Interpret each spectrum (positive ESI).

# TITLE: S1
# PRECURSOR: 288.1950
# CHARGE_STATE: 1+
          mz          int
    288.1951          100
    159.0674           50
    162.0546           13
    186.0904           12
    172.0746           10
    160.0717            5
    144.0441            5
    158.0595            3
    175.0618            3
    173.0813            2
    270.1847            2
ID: The ion is C18H26NO2+. Class: Quinolines and derivatives. RT 370 s.
Assigned peaks: 144.0441 C9H6NO+ | 158.0595 C10H8NO+ | 159.0674 C10H9NO+• | 162.0546 C9H8NO2+ | 172.0746 C11H10NO+ | 186.0904 C12H12NO+ | 270.1847 C18H24NO+ | 288.1951 precursor

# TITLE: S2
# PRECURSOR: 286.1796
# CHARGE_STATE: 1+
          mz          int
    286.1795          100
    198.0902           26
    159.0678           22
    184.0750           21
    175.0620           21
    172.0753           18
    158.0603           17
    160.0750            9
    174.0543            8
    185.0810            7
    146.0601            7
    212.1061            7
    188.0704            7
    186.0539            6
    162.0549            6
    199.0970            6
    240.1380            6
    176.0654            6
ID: Level 2: C18H23NO2 | [M+H]+ | c1cccc2c(O)c(C)c(CC=CCCCCC)[n+]([O-])c12. RT 358 s.
Assigned peaks: 146.0601 C9H8NO+ | 158.0603 C10H8NO+ | 159.0678 C10H9NO+• | 160.0750 C10H10NO+ | 162.0549 C9H8NO2+ | 172.0753 C11H10NO+ | 174.0543 C10H8NO2+ (piece *c1c(C)c(O)c2ccccc2[n+]1[O-]) | 175.0620 C10H9NO2+• | 184.0750 C12H10NO+ | 186.0539 C11H8NO2+ | 188.0704 C11H10NO2+ (piece *Cc1c(C)c(O)c2ccccc2[n+]1[O-]) | 198.0902 C13H12NO+ | 212.1061 C14H14NO+ | 240.1380 C16H18NO+ | 286.1795 precursor

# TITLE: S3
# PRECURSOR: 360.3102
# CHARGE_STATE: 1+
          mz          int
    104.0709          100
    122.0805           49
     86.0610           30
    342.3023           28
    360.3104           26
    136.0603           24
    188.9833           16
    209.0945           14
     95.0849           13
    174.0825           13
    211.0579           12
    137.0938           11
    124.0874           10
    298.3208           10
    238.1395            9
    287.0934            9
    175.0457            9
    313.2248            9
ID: The ion is C20H42NO4+. Class: Fatty Acyls. RT 362 s.
Assigned peaks: 95.0849 C7H11+ | 104.0709 C4H10NO2+ | 122.0805 C4H12NO3+ | 136.0603 C4H10NO4+ | 360.3104 precursor

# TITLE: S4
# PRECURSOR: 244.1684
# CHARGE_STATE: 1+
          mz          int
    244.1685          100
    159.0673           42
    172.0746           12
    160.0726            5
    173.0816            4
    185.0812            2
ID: C16H21NO, seen as [M+H]+; assigned to HHQ, CCCCCCCc1cc(=O)c2ccccc2[nH]1. Class: Quinolines and derivatives. RT 313 s.
Candidates for C16H21NO [M+H]+, with the chance of each: HHQ, CCCCCCCc1cc(=O)c2ccccc2[nH]1, p=100% | something else, p=0%
Assigned peaks: 159.0673 C10H9NO+• | 172.0746 C11H10NO+ (piece *CCc1cc(=O)c2ccccc2[nH]1) | 244.1685 precursor

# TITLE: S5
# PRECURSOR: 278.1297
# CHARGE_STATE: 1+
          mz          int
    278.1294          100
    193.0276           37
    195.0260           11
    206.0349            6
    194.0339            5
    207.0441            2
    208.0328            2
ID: C16H21ClNO+; most likely C16H20ClNO as [M+H]+. No structure assigned. Class: Quinolines and derivatives. RT 349 s.
Assigned peaks: 193.0276 C10H8ClNO+• | 206.0349 C11H9ClNO+ | 278.1294 precursor

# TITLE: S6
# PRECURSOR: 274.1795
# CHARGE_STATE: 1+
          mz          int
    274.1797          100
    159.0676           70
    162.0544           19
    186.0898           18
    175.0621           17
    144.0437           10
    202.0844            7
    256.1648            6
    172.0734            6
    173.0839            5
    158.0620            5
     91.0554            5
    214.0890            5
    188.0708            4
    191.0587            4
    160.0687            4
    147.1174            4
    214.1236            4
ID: C17H24NO2+; most likely C17H23NO2 as [M+H]+. No structure assigned. Class: Quinolines and derivatives. RT 347 s.
Candidates for C17H23NO2 [M+H]+, with the chance of each: 2-n-octyl-4-hydroxyquinoline N-oxide, CCCCCCCCc1cc(O)c2ccccc2[n+]1[O-], p=48% | 2-heptyl-1-methoxy-4(1H)-quinolinone, CCCCCCCc1cc(=O)c2ccccc2n1OC, p=5% | something else, p=47%
Assigned peaks: 144.0437 C9H6NO+ | 147.1174 C11H15+ | 159.0676 C10H9NO+• | 162.0544 C9H8NO2+ | 175.0621 C10H9NO2+• | 186.0898 C12H12NO+ | 188.0708 C11H10NO2+ | 202.0844 C12H12NO2+ | 274.1797 precursor

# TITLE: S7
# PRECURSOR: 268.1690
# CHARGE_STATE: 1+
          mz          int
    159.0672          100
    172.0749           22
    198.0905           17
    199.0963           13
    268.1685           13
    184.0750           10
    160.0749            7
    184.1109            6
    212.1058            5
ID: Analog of 2-(hept-2-en-1-yl)quinolin-4(1H)-one (CCCCC=CCc1cc(=O)c2ccccc2[nH]1); mass difference +26.0157, +C2H2. So [M+H]+ of C18H21NO. Suggests C2H2 more (two carbons and a double bond). RT 331 s.
Assigned peaks: 159.0672 C10H9NO+• | 160.0749 C10H10NO+ | 172.0749 C11H10NO+ | 184.0750 C12H10NO+ | 198.0905 C13H12NO+ | 212.1058 C14H14NO+ | 268.1685 precursor

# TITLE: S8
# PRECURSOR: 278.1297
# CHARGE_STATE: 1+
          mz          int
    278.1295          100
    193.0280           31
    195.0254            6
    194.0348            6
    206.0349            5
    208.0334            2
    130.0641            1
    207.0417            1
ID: C16H21ClNO+; most likely C16H20ClNO as [M+H]+. No structure assigned. Class: Quinolines and derivatives. RT 353 s.
Assigned peaks: 130.0641 C9H8N+ | 193.0280 C10H8ClNO+• | 194.0348 C10H9ClNO+ | 206.0349 C11H9ClNO+ | 278.1295 precursor

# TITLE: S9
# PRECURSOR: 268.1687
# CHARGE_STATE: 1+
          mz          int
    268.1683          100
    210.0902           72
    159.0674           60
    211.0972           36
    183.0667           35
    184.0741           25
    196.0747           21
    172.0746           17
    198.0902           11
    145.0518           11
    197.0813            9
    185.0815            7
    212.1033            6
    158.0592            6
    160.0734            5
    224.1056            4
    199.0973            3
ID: Formula only (level 4): C18H21NO, [M+H]+. RT 361 s.
Assigned peaks: 145.0518 C9H7NO+• | 158.0592 C10H8NO+ | 159.0674 C10H9NO+• | 172.0746 C11H10NO+ | 183.0667 C12H9NO+• | 184.0741 C12H10NO+ | 196.0747 C13H10NO+ | 198.0902 C13H12NO+ | 210.0902 C14H12NO+ | 211.0972 C14H13NO+• | 224.1056 C15H14NO+ | 268.1683 precursor

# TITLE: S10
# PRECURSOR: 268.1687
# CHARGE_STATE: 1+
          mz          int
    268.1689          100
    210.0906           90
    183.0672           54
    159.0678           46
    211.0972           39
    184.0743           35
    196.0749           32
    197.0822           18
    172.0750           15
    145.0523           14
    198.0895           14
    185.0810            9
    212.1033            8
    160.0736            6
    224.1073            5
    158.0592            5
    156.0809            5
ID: Formula C18H21NO ([M+H]+), rings plus double bonds: 9. No structure assigned. RT 345 s.
Assigned peaks: 145.0523 C9H7NO+• | 156.0809 C11H10N+ | 158.0592 C10H8NO+ | 159.0678 C10H9NO+• | 172.0750 C11H10NO+ | 183.0672 C12H9NO+• | 184.0743 C12H10NO+ | 196.0749 C13H10NO+ | 197.0822 C13H11NO+• | 198.0895 C13H12NO+ | 210.0906 C14H12NO+ | 211.0972 C14H13NO+• | 224.1073 C15H14NO+ | 268.1689 precursor

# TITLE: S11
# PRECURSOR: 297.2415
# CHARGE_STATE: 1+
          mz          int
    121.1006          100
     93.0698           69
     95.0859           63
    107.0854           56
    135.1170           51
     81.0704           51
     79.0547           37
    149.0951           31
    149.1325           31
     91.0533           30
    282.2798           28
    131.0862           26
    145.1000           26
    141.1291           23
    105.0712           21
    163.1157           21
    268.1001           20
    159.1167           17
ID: The ion is C18H33O3+. RT 339 s.
Assigned peaks: 79.0547 C6H7+ | 81.0704 C6H9+ | 91.0533 C7H7+ | 93.0698 C7H9+ | 95.0859 C7H11+ | 107.0854 C8H11+ | 121.1006 C9H13+ | 131.0862 C10H11+ | 135.1170 C10H15+ | 145.1000 C11H13+ | 149.0951 C10H13O+ | 149.1325 C11H17+ | 159.1167 C12H15+

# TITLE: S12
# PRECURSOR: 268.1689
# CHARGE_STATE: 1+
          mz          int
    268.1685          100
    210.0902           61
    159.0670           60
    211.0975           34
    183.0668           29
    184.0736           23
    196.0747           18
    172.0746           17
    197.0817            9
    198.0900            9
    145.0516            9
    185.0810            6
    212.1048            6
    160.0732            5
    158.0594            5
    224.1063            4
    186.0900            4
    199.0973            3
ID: Ion C18H22NO+; neutral C18H21NO, RDBE 9; structure open. RT 363 s.
Assigned peaks: 145.0516 C9H7NO+• | 158.0594 C10H8NO+ | 159.0670 C10H9NO+• | 172.0746 C11H10NO+ | 183.0668 C12H9NO+• | 186.0900 C12H12NO+ | 196.0747 C13H10NO+ | 197.0817 C13H11NO+• | 198.0900 C13H12NO+ | 210.0902 C14H12NO+ | 211.0975 C14H13NO+• | 224.1063 C15H14NO+ | 268.1685 precursor

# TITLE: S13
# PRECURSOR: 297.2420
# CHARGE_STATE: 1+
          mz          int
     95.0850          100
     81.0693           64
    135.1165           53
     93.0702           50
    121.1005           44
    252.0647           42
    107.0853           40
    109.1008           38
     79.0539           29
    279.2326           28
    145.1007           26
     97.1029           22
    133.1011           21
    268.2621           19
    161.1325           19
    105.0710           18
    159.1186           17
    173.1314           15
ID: The ion is C18H33O3+. RT 323 s.
Assigned peaks: 79.0539 C6H7+ | 81.0693 C6H9+ | 93.0702 C7H9+ | 95.0850 C7H11+ | 107.0853 C8H11+ | 109.1008 C8H13+ | 121.1005 C9H13+ | 133.1011 C10H13+ | 135.1165 C10H15+ | 145.1007 C11H13+ | 161.1325 C12H17+ | 279.2326 C18H31O2+

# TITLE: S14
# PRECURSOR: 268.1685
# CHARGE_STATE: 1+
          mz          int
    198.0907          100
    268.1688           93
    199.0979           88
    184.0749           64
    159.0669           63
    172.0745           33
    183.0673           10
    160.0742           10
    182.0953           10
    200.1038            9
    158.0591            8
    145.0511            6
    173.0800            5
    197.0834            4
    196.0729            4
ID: C18H22NO+ fits the precursor and fragments; [M+H]+ of C18H21NO. Structure not assigned. RT 329 s.
Assigned peaks: 158.0591 C10H8NO+ | 159.0669 C10H9NO+• | 160.0742 C10H10NO+ | 172.0745 C11H10NO+ | 182.0953 C13H12N+ | 183.0673 C12H9NO+• | 184.0749 C12H10NO+ | 198.0907 C13H12NO+ | 199.0979 C13H13NO+• | 268.1688 precursor

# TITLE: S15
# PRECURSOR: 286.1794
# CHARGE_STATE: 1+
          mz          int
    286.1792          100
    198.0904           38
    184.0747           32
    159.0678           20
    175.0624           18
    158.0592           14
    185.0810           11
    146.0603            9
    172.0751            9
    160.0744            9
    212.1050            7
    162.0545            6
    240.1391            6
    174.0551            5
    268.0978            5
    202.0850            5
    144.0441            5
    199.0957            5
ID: [M+H]+ of C18H23NO2; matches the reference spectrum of Oc1c(C)c(CC=CCCCCC)[n+]([O-])c2ccccc12. RT 359 s.
Assigned peaks: 144.0441 C9H6NO+ | 146.0603 C9H8NO+ | 158.0592 C10H8NO+ | 159.0678 C10H9NO+• | 160.0744 C10H10NO+ | 162.0545 C9H8NO2+ | 172.0751 C11H10NO+ | 174.0551 C10H8NO2+ (piece *c1c(C)c(O)c2ccccc2[n+]1[O-]) | 175.0624 C10H9NO2+• | 184.0747 C12H10NO+ | 198.0904 C13H12NO+ | 202.0850 C12H12NO2+ | 212.1050 C14H14NO+ | 240.1391 C16H18NO+ | 286.1792 precursor

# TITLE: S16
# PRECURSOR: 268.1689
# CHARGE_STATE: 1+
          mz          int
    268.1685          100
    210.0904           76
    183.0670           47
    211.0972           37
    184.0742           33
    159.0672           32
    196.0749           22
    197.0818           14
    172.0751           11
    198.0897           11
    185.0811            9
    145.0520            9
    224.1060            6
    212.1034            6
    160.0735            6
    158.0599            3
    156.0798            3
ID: Formula C18H21NO ([M+H]+), rings plus double bonds: 9. No structure assigned. RT 343 s.
Assigned peaks: 145.0520 C9H7NO+• | 156.0798 C11H10N+ | 158.0599 C10H8NO+ | 159.0672 C10H9NO+• | 172.0751 C11H10NO+ | 183.0670 C12H9NO+• | 184.0742 C12H10NO+ | 196.0749 C13H10NO+ | 197.0818 C13H11NO+• | 198.0897 C13H12NO+ | 210.0904 C14H12NO+ | 211.0972 C14H13NO+• | 224.1060 C15H14NO+ | 268.1685 precursor

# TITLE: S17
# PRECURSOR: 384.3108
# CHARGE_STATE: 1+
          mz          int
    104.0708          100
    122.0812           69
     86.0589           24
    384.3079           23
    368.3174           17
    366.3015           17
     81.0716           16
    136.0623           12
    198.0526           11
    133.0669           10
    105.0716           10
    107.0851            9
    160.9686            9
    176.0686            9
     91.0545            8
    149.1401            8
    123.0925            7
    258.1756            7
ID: The ion is C22H42NO4+. RT 364 s.
Assigned peaks: 86.0589 C4H8NO+ | 91.0545 C7H7+ | 104.0708 C4H10NO2+ | 107.0851 C8H11+ | 122.0812 C4H12NO3+ | 366.3015 C22H40NO3+ | 384.3079 precursor

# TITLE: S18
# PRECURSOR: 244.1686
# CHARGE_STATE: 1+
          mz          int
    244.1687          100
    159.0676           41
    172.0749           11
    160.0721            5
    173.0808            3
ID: C16H21NO, seen as [M+H]+; assigned to HHQ, CCCCCCCc1cc(=O)c2ccccc2[nH]1. Class: Quinolines and derivatives. RT 314 s.
Candidates for C16H21NO [M+H]+, with the chance of each: HHQ, CCCCCCCc1cc(=O)c2ccccc2[nH]1, p=100% | something else, p=0%
Assigned peaks: 159.0676 C10H9NO+• | 172.0749 C11H10NO+ (piece *CCc1cc(=O)c2ccccc2[nH]1) | 244.1687 precursor

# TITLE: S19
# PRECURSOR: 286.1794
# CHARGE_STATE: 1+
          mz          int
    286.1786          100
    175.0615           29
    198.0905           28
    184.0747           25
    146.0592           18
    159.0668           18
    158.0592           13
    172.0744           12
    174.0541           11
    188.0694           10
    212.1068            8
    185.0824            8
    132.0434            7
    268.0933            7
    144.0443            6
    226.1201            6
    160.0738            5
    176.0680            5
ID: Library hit: CCCCCC=CCc1c(C)c(O)c2ccccc2[n+]1[O-]; C18H23NO2; [M+H]+. RT 361 s.
Assigned peaks: 132.0434 C8H6NO+ | 144.0443 C9H6NO+ | 146.0592 C9H8NO+ | 158.0592 C10H8NO+ | 159.0668 C10H9NO+• | 172.0744 C11H10NO+ | 174.0541 C10H8NO2+ (piece *c1c(C)c(O)c2ccccc2[n+]1[O-]) | 175.0615 C10H9NO2+• | 184.0747 C12H10NO+ | 185.0824 C12H11NO+• | 188.0694 C11H10NO2+ (piece *Cc1c(C)c(O)c2ccccc2[n+]1[O-]) | 198.0905 C13H12NO+ | 212.1068 C14H14NO+ | 286.1786 precursor

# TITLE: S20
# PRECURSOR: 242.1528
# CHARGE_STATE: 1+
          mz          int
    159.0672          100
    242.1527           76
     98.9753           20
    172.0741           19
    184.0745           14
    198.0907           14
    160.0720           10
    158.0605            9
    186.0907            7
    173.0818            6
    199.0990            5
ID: The ion is C16H20NO+. Class: Quinolines and derivatives. RT 308 s.
Assigned peaks: 158.0605 C10H8NO+ | 159.0672 C10H9NO+• | 172.0741 C11H10NO+ | 184.0745 C12H10NO+ | 186.0907 C12H12NO+ | 198.0907 C13H12NO+ | 242.1527 precursor

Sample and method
Source: Pseudomonas aeruginosa
MS platform: impact
Sample metadata: setting: static 24-well plate, 37 C; strain: PAO1; time: 72 h; porcine gastric mucin % w/v: 0.5; medium: Soothill artificial sputum medium
Title: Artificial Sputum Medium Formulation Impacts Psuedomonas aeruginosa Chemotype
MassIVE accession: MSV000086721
